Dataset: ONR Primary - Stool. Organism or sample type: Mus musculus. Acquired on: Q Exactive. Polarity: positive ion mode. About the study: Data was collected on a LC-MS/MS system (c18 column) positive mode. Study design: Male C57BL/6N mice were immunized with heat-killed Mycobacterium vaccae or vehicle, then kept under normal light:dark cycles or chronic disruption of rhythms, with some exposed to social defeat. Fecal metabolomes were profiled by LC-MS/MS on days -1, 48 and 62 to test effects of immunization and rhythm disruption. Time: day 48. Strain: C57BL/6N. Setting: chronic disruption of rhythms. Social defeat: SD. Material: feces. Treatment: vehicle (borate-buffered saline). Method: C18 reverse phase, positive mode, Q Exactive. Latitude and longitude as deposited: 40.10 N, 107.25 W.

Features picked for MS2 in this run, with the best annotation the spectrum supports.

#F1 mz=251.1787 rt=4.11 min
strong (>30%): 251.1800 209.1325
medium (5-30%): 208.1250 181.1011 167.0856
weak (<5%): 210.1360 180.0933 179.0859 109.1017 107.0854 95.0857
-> The ion is C19H23+. (p = 1.00).
Peak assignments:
- 167.0856 = C13H11+ (loss of C6H12)
- 181.1011 = C14H13+ (loss of C5H10)
- 209.1325 = C16H17+ (loss of C3H6)
- 251.1800 = C19H23+ precursor

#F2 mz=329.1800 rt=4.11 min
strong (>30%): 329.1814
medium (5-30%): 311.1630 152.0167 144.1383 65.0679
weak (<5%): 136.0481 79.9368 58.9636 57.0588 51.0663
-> Unknown.

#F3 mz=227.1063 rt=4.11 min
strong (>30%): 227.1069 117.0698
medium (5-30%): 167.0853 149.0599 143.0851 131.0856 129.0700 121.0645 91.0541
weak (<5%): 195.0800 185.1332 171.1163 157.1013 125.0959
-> The ion is C15H15O2+. (p = 1.00).
Peak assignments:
- 91.0541 = C7H7+
- 117.0698 = C9H9+
- 121.0645 = C8H9O+
- 129.0700 = C10H9+ (loss of C5H6O2)
- 131.0856 = C10H11+ (loss of C5H4O2)
- 143.0851 = C11H11+ (loss of C4H4O2)
- 149.0599 = C9H9O2+ (loss of C6H6)
- 157.1013 = C12H13+ (loss of C3H2O2)
- 167.0853 = C13H11+ (loss of C2H4O2)
- 171.1163 = C13H15+ (loss of C2O2)
- 195.0800 = C14H11O+ (loss of CH4O)
- 227.1069 = C15H15O2+ precursor
